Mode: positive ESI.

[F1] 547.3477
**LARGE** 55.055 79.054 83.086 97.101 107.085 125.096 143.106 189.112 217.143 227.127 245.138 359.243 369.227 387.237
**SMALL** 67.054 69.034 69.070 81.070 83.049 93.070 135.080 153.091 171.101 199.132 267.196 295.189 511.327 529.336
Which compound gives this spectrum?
Fragment formulas: 387.237 C20H35O7+, 189.112 C9H17O4+, 125.096 C8H13O+, 107.085 C8H11+, 97.101 C7H13+, 55.055 C4H7+. Ion C28H51O10+, likely [M+H]+ of C28H50O10; structure open. Confidence 0.83. tR 323 s.

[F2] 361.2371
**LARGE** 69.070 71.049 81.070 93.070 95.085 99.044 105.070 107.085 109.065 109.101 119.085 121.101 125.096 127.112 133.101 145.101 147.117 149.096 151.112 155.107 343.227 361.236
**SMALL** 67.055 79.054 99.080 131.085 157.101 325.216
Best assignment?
Main product ions: 343.227 C22H31O3+, 95.085 C7H11+. Ion formula C22H33O4+; adduct and structure open. Confidence 1.00. tR 320 s.

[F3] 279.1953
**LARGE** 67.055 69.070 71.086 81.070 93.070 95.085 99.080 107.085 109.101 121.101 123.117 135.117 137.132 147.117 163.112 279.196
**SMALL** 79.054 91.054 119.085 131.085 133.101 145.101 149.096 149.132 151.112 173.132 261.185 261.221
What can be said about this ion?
Assigned ions: 109.101 C8H13+, 95.085 C7H11+, 81.070 C6H9+, 67.055 C5H7+. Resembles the [M+H]+ spectrum of FA 18:3;O (m/z 295.2268); the precursor differs by -CH4. Likely C17H26O3, observed as [M+H]+. The link is tentative. tR 326 s.

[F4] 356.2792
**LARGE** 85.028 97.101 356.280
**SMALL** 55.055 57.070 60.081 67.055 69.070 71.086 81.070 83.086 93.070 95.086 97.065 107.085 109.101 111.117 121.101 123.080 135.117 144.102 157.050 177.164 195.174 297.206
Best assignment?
Fragments: 97.101 C7H13+, 85.028 C4H5O2+, 60.081 C3H10N+. CAR 13:1, C20H37NO4, [M+H]+; acylcarnitine by its class-specific fragments. tR 324 s.

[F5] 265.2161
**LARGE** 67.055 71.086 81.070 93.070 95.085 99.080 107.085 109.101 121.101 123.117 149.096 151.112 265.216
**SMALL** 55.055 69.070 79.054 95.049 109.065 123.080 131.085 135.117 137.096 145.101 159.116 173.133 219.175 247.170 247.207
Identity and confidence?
Fragments: 123.117 C9H15+, 109.101 C8H13+, 95.085 C7H11+, 93.070 C7H9+, 81.070 C6H9+, 67.055 C5H7+. Ion formula C17H29O2+; adduct and structure open. Confidence 1.00. tR 318 s.

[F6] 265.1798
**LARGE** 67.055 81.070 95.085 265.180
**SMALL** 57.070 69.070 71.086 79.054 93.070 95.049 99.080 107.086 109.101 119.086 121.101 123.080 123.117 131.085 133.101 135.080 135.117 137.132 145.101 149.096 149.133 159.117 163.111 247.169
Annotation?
Fragments: 109.101 C8H13+, 107.086 C8H11+, 95.085 C7H11+, 93.070 C7H9+, 81.070 C6H9+, 67.055 C5H7+. Level 3: related to FA 18:3;O, with -C2H6 (-30.0470 Da). Likely C16H24O3, observed as [M+H]+. Treat the relationship as a lead only. tR 320 s.

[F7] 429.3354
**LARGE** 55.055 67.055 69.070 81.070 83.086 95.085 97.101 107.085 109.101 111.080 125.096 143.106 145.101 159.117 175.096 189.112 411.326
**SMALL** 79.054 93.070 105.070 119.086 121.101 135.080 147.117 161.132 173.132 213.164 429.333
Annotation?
Ion formula C28H45O3+; adduct and structure open. Confidence 0.99. tR 317 s.

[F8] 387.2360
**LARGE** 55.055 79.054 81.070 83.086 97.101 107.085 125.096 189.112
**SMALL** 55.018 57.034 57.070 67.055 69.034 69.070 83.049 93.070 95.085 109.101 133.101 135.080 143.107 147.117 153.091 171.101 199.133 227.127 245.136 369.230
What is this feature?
Fragments: 189.112 C9H17O4+, 125.096 C8H13O+, 107.085 C8H11+, 97.101 C7H13+, 83.086 C6H11+, 55.055 C4H7+. Ion formula C20H35O7+; adduct and structure open. Confidence 1.00. tR 324 s.

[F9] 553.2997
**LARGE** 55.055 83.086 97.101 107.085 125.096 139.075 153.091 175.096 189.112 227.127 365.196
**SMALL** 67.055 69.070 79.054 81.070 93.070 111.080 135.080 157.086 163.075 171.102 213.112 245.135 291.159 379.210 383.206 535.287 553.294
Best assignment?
Ion formula probably C29H45O10+. Another ion of the same compound would help confirm this. Confidence 0.70. tR 325 s.

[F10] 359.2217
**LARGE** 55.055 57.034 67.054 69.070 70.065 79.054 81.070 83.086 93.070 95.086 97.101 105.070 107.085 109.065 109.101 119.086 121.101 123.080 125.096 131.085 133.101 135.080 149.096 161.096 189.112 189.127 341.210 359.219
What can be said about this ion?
The ion is best explained as C22H31O4+. tR 322 s.

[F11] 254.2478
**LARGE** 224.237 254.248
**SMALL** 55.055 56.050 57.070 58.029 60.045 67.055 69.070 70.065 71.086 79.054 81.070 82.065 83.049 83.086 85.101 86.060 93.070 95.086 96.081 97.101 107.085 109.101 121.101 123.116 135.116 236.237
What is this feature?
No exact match. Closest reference: SPB 18:1;O2 ([M+H-H2O]+ 282.2791), shifted by -28.0313 (-C2H4). That gives C16H32NO+. The link is tentative. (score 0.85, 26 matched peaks). tR 321 s.

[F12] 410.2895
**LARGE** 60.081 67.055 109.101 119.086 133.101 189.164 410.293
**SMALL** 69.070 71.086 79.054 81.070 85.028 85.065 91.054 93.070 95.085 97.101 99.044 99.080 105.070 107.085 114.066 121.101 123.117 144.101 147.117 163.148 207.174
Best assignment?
Level 3: CAR 16:3;O | C23H39NO5 | [M+H]+. tR 319 s.

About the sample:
Source given for the study: environmental samples
Acquired on: Q Exactive
Study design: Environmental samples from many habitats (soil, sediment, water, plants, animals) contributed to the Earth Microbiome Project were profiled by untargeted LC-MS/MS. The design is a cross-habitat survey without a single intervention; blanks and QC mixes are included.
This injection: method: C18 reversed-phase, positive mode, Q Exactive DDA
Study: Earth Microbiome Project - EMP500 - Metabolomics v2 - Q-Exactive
